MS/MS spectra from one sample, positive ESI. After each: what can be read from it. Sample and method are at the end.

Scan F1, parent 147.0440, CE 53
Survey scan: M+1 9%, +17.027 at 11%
major [>10%]: 64.927,65.039 [C5H5+ (C4H2O2 lost)],91.054 [C7H7+ (C2O2 lost)],119.049 [C8H7O+ (CO lost)],123.965,147.044 [C9H7O2+ precursor]
minor [<10%]: 95.049,103.055 [C8H7+ (CO2 lost)]
Call: Composition C9H7O2+; not identified further. May be an in-source fragment. Estimated probability 1.00. Observed at 595 s.

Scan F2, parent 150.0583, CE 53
major [>10%]: 56.050 [C3H6N+ (C2H6O2S lost)],61.011 [C2H5S+ (C3H7NO2 lost)],87.026 [C4H7S+ (CH5NO2 lost)],102.055 [C4H8NO2+ (CH4S lost)],104.053 [C4H10NS+ (CH2O2 lost)],132.102,133.032 [C5H9O2S+ (NH3 lost)]
minor [<10%]: 70.065 [C4H8N+ (CH4O2S lost)],73.944,74.024,88.076
Call: Methionine, C5H11NO2S, [M+H]+, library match (level 2). SMILES CSCCC(N)C(=O)O. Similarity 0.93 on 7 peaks. Observed at 598 s.

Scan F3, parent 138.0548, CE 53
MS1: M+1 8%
major [>10%]: 94.065 [C6H8N+ (CO2 lost)],110.060 [C6H8NO+ (CO lost)],138.055 [C7H8NO2+ precursor]
minor [<10%]: 51.023,53.039 [C4H5+ (C3H3NO2 lost)],65.039 [C5H5+ (C2H3NO2 lost)],67.054 [C5H7+ (C2HNO2 lost)],78.034 [C5H4N+ (C2H4O2 lost)],79.042 [C5H5N+•],92.050 [C6H6N+ (CH2O2 lost)],93.057 [C6H7N+•],96.044 [C5H6NO+ (C2H2O lost)]
Call: Composition C7H8NO2+; not identified further. Likely class: Pyridines and derivatives. Estimated probability 1.00. Observed at 601 s.

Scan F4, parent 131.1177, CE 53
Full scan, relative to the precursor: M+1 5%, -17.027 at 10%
major [>10%]: 72.045 [C3H6NO+ (C3H9N lost)],72.081 [C4H10N+ (C2H5NO lost)],114.091 [C6H12NO+ (NH3 lost)],131.118 [C6H15N2O+ precursor]
minor [<10%]: 55.055 [C4H7+ (C2H8N2O lost)],60.045 [C2H6NO+ (C4H9N lost)],85.076,90.055
Call: [M+H]+ of N-acetylputrescine (C6H14N2O); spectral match. CC(=O)NCCCCN. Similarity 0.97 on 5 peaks. Observed at 607 s.

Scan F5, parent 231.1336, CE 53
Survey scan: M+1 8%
major [>10%]: 70.065 [C4H8N+],116.071 [C5H10NO2+]
Call: Composition C10H19N2O4+; not identified further. Likely class: Carboxylic acids and derivatives. Estimated probability 0.99. Observed at 610 s.

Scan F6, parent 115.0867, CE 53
major [>10%]: 70.065 [C4H8N+ (CH3NO lost)],115.087 [C5H11N2O+ precursor]
minor [<10%]: 74.060 [C3H8NO+ (C2H3N lost)],74.097,97.076 [C5H9N2+ (H2O lost)]
Call: Likely formula C5H10N2O ([M+H]+, ion C5H11N2O+). Estimated probability 0.95. Observed at 617 s.
Structure candidates, most likely first: prolinamide, NC(=O)C1CCCN1 as [M+H]+: 0.11; Ornithine, NCCCC(N)C(=O)O as [M+H-H2O]+: 0.11; 3-aminopiperidin-2-one, NC1CCCNC1=O as [M+H]+: 0.09; not listed: 0.69

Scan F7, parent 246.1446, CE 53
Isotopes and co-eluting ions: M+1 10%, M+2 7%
major [>10%]: 72.081 [C4H10N+],86.096 [C5H12N+],143.118 [C7H15N2O+],171.113 [C8H15N2O2+ (C2H5NO2 lost)]
minor [<10%]: 101.071 [C4H9N2O+],118.087 [C5H12NO2+],129.066 [C5H9N2O2+],132.103 [C6H14NO2+],189.124
Call: Likely formula C10H19N3O4 ([M+H]+, ion C10H20N3O4+). Estimated probability 0.98. Observed at 617 s.
Structure candidates for C10H19N3O4 [M+H]+, most likely first: Gly-Leu-Gly, CC(C)CC(NC(=O)CN)C(=O)NCC(=O)O: 0.33; not listed: 0.67

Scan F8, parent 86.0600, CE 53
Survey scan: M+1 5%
major [>10%]: 69.034 [C4H5O+ (NH3 lost)],86.060 [C4H8NO+ precursor]
minor [<10%]: 53.003,58.065 [C3H8N+ (CO lost)],68.050 [C4H6N+ (H2O lost)]
Call: Composition C4H8NO+; not identified further. Estimated probability 1.00. Observed at 620 s.

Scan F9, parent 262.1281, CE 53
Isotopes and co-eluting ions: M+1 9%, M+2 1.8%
major [>10%]: 60.081 [C3H10N+],85.028 [C4H5O2+],262.129 [C11H20NO6+ precursor]
minor [<10%]: 55.018,57.034 [C3H5O+],73.028 [C3H5O2+],84.081,101.023 [C4H5O3+],103.039 [C4H7O3+],118.065,144.102 [C7H14NO2+]
Call: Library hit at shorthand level: CAR 4:1;O2 | C11H19NO6 | [M+H]+. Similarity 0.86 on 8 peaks. Observed at 620 s.

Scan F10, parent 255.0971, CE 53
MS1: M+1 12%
major [>10%]: 80.050 [C5H6N+],123.055 [C6H7N2O+]
minor [<10%]: 55.018 [C3H3O+],57.034 [C3H5O+],78.034 [C5H4N+],96.044 [C5H6NO+],106.029 [C6H4NO+]
Call: [M]+ of Nicotinamide riboside (C11H15N2O5); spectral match. NC(=O)c1ccc[n+](C2OC(CO)C(O)C2O)c1. Observed at 623 s.

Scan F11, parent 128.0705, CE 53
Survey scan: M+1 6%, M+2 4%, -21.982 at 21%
major [>10%]: 87.044 [C4H7O2+ (C2H3N lost)]
Call: Composition C6H10NO2+; not identified further. Estimated probability 1.00. Observed at 623 s.

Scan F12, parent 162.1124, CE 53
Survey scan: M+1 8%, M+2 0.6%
major [>10%]: 60.081 [C3H10N+],85.028 [C4H5O2+ (C3H11NO lost)],102.091 [C5H12NO+ (C2H4O2 lost)],103.039 [C4H7O3+ (C3H9N lost)],162.113 [C7H16NO3+ precursor]
minor [<10%]: 57.034 [C3H5O+],58.065 [C3H8N+],59.073
Call: Composition C7H16NO3+; not identified further. Estimated probability 1.00. Observed at 626 s.

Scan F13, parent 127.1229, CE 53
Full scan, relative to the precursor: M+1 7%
major [>10%]: 58.065 [C3H8N+ (C4H7N lost)],84.081 [C5H10N+ (C2H5N lost)]
minor [<10%]: 81.045,127.123 [C7H15N2+ precursor]
Call: Likely formula C7H14N2 ([M+H]+, ion C7H15N2+). Estimated probability 0.72. Observed at 629 s.

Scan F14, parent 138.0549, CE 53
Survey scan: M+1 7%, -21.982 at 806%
major [>10%]: 80.050 [C5H6N+ (C2H2O2 lost)],93.057 [C6H7N+•],138.055 [C7H8NO2+ precursor]
minor [<10%]: 65.039 [C5H5+ (C2H3NO2 lost)],66.047,67.042,91.107,92.004,92.049 [C6H6N+ (CH2O2 lost)],94.065 [C6H8N+ (CO2 lost)],96.045,120.045 [C7H6NO+ (H2O lost)]
Call: Composition C7H8NO2+; not identified further. Estimated probability 1.00. Observed at 629 s.

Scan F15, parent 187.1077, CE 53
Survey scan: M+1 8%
major [>10%]: 70.065 [C4H8N+],187.108 [C8H15N2O3+ precursor]
minor [<10%]: 92.004
Call: Composition C8H15N2O3+; not identified further. Estimated probability 0.91. Observed at 648 s.
Structure candidates for C8H14N2O3 [M+H]+, most likely first: Alanyl-proline, CC(N)C(=O)N1CCCC1C(=O)O: 0.11; Methyl prolylglycinate, COC(=O)CNC(=O)C1CCCN1: 0.05; not listed: 0.84

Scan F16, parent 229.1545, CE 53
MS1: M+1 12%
major [>10%]: 58.065 [C3H8N+],70.065 [C4H8N+],142.086 [C7H12NO2+ (C4H9NO lost)],229.155 [C11H21N2O3+ precursor]
minor [<10%]: 60.081 [C3H10N+],68.049,96.081 [C6H10N+],114.055 [C5H8NO2+],124.076
Call: Composition C11H21N2O3+; not identified further. Likely class: Carboxylic acids and derivatives. Estimated probability 0.99. Observed at 649 s.
Structure candidates for C11H20N2O3 [M]+, most likely first: Tmap, CC(C(=O)N1CCCC1C(=O)[O-])[N+](C)(C)C: 0.30; not listed: 0.70

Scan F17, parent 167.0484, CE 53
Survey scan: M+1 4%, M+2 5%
major [>10%]: 108.012 [C2H6NO2S+ (C2H5NO lost)],126.022 [C2H8NO3S+ (C2H3N lost)]
Call: Composition C4H11N2O3S+; not identified further. Estimated probability 0.99. Observed at 658 s.

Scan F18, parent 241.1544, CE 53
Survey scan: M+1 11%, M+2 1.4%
major [>10%]: 58.065 [C3H8N+],84.081 [C5H10N+],241.155 [C12H21N2O3+ precursor]
minor [<10%]: 70.065 [C4H8N+],98.096 [C6H12N+],128.108 [C7H14NO+],144.102,196.097 [C10H14NO3+ (C2H7N lost)]
Call: Composition C12H21N2O3+; not identified further. Estimated probability 1.00. Observed at 665 s.
Structure candidates, most likely first: N,N-dimethyl-prolyl-proline, C[N+]1(C)CCCC1C(=O)N1CCCC1C(=O)O as [M]+: 0.30; CN(C)CCC=CC(=O)N1CCCC1C(=O)O as [M+H]+ (in silico): 0.03; not listed: 0.67

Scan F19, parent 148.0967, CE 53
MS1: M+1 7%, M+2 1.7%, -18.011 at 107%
major [>10%]: 58.065 [C3H8N+ (C3H6O3 lost)],70.065 [C4H8N+ (C2H6O3 lost)],86.060 [C4H8NO+ (C2H6O2 lost)],130.086 [C6H12NO2+ (H2O lost)]
minor [<10%]: 56.050 [C3H6N+ (C3H8O3 lost)],112.076 [C6H10NO+ (2 H2O lost)],148.097 [C6H14NO3+ precursor]
Call: Composition C6H14NO3+; not identified further. Estimated probability 1.00. Observed at 665 s.

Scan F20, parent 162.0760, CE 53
major [>10%]: 57.034 [C3H5O+],58.065 [C3H8N+],59.073,60.081 [C3H10N+],85.028 [C4H5O2+ (C2H7NO2 lost)],98.060 [C5H8NO+ (CH2O2 + H2O lost)],102.091,103.039 [C4H7O3+ (C2H5NO lost)]
minor [<10%]: 55.018 [C3H3O+],56.050 [C3H6N+],70.065 [C4H8N+ (C2H4O4 lost)],116.071 [C5H10NO2+ (CH2O2 lost)],144.066 [C6H10NO3+ (H2O lost)],162.076 [C6H12NO4+ precursor]
Call: Composition C6H12NO4+; not identified further. Estimated probability 1.00. Observed at 665 s.
Structure candidates for C6H11NO4 [M+H]+, most likely first: 3-aminoadipic acid, NC(CCC(=O)O)CC(=O)O: 0.05; Aminoadipate, NC(CCCC(=O)O)C(=O)O: 0.04; 6-amino-4-hydroxy-6-oxohexanoic acid, NC(=O)CC(O)CCC(=O)O: 0.04; not listed: 0.87

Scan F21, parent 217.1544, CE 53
major [>10%]: 67.054 [C5H7+],70.065 [C4H8N+],84.081 [C5H10N+],129.105,130.086 [C6H12NO2+ (C4H9NO lost)],217.155 [C10H21N2O3+ precursor]
minor [<10%]: 56.050 [C3H6N+],72.081 [C4H10N+],111.081 [C7H11O+],116.071 [C5H10NO2+],126.091 [C7H12NO+ (C3H9NO2 lost)],130.123 [C7H16NO+ (C3H5NO2 lost)],158.081 [C7H12NO3+ (C3H9N lost)],175.144 [C8H19N2O2+ (C2H2O lost)]
Call: Likely formula C10H20N2O3 ([M+H]+, ion C10H21N2O3+). Estimated probability 0.97. Observed at 671 s.
Structure candidates for C10H20N2O3 [M+H]+, most likely first: N2-acetyl,N6,N6-dimethyllysine, CC(=O)NC(CCCCN(C)C)C(=O)O: 0.48; not listed: 0.52

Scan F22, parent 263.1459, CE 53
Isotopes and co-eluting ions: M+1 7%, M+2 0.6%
major [>10%]: 90.055 [C3H8NO2+],132.077 [C4H10N3O2+]
Call: Composition C8H19N6O4+; not identified further. Likely class: Carboxylic acids and derivatives. Estimated probability 1.00. Observed at 674 s.

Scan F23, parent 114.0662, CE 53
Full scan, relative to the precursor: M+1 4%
major [>10%]: 114.066 [C4H8N3O+ precursor]
minor [<10%]: 68.050,72.044 [C3H6NO+ (CH2N2 lost)],86.071 [C3H8N3+ (CO lost)],96.081,104.082
Call: Composition C4H8N3O+; not identified further. Estimated probability 1.00. Observed at 683 s.
Structure candidates, most likely first: Creatinine, Cn1cc(O)nc1N as [M+H]+: 0.14; Creatine, CN(CC(=O)O)C(=N)N as [M+H-H2O]+: 0.12; not listed: 0.74

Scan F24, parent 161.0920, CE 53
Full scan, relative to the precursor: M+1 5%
major [>10%]: 56.050 [C3H6N+],74.060 [C3H8NO+ (C3H5NO2 lost)],102.055 [C4H8NO2+ (C2H5NO lost)],120.066 [C4H10NO3+ (C2H3N lost)],120.080
minor [<10%]: 57.034 [C3H5O+],84.044,90.055 [C3H8NO2+ (C3H5NO lost)],95.049,103.054,161.093 [C6H13N2O3+ precursor]
Call: Composition C6H13N2O3+; not identified further. Likely class: Carboxylic acids and derivatives. Estimated probability 1.00. Observed at 684 s.

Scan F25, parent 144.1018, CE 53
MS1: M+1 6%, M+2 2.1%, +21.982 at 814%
major [>10%]: 58.065 [C3H8N+ (C4H6O2 lost)],59.073,144.102 [C7H14NO2+ precursor]
minor [<10%]: 103.054
Call: Composition C7H14NO2+; not identified further. Estimated probability 1.00. Observed at 684 s.

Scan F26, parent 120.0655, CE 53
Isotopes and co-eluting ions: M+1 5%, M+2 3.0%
major [>10%]: 56.050 [C3H6N+ (CH2O2 + H2O lost)],74.060 [C3H8NO+ (CH2O2 lost)],102.055 [C4H8NO2+ (H2O lost)],103.054
minor [<10%]: 57.034 [C3H5O+ (CH5NO2 lost)],75.044,84.044 [C4H6NO+ (2 H2O lost)],95.049,120.066 [C4H10NO3+ precursor]
Call: Composition C4H10NO3+; not identified further. Estimated probability 1.00. Observed at 686 s.

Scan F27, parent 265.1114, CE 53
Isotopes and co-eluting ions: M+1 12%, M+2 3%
major [>10%]: 81.045 [C4H5N2+],122.071 [C6H8N3+],144.048 [C6H10NOS+]
minor [<10%]: 54.034 [C3H4N+],80.050 [C5H6N+],113.029,126.037 [C6H8NS+],265.112 [C12H17N4OS+ precursor]
Call: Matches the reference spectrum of Thiamine. Formula C12H17N4OS, ion [M]+, structure Cc1ncc(C[n+]2csc(CCO)c2C)c(=N)[nH]1. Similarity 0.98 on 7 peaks. Observed at 687 s.

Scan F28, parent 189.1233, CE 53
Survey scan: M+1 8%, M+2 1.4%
major [>10%]: 56.050 [C3H6N+],72.081 [C4H10N+],84.044 [C4H6NO+],84.081 [C5H10N+],102.055 [C4H8NO2+ (C4H9NO lost)],129.102 [C6H13N2O+ (C2H4O2 lost)],130.050 [C5H8NO3+ (C3H9N lost)],130.086 [C6H12NO2+ (C2H5NO lost)],148.061,189.123 [C8H17N2O3+ precursor]
minor [<10%]: 67.054 [C5H7+],86.096,147.113 [C6H15N2O2+ (C2H2O lost)]
Call: Likely formula C8H16N2O3 ([M+H]+, ion C8H17N2O3+). Likely class: Carboxylic acids and derivatives. Estimated probability 0.80. Observed at 687 s.
Structure candidates for C8H16N2O3 [M+H]+, most likely first: N-alpha-acetyllysine, CC(=O)NC(CCCCN)C(=O)O: 0.22; not listed: 0.78

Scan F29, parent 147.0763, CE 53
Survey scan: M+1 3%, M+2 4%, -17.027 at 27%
major [>10%]: 56.050 [C3H6N+ (C2H5NO3 lost)],84.044 [C4H6NO+ (CH5NO2 lost)],130.050 [C5H8NO3+ (NH3 lost)]
minor [<10%]: 64.016,64.927,101.071 [C4H9N2O+ (CH2O2 lost)],123.965
Call: Neutral formula C5H10N2O3 ([M+H]+); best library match Glutamine, SMILES C(N)(CCC(N)=O)C(=O)O. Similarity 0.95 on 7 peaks. Observed at 706 s.

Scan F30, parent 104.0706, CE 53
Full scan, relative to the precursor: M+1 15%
major [>10%]: 58.065,60.081 [C3H10N+ (CO2 lost)],69.034 [C4H5O+ (H2O + NH3 lost)],86.060 [C4H8NO+ (H2O lost)],87.044 [C4H7O2+ (NH3 lost)],104.071 [C4H10NO2+ precursor]
minor [<10%]: 61.011
Call: C4H9NO2, seen as [M+H]+. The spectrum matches gamma-Aminobutyric acid, C(N)CCC(=O)O (MSI level 2). The isomer 3-aminoisobutanoic acid (CC(CN)C(=O)O) fits about as well. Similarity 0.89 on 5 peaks. Observed at 706 s.

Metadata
Organism or sample type: Mus musculus
Mass spectrometer: Thermo Q Exactive Orbitrap
Preparation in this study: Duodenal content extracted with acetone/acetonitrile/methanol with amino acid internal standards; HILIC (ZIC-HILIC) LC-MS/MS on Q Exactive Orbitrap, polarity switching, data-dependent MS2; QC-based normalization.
Treatment: intracerebroventricular leptin
Material: duodenum intestinal content
Time: 4 h after injection
Dose: 3 µg per mouse
Sample metadata: treatment group: Leptin
Dataset: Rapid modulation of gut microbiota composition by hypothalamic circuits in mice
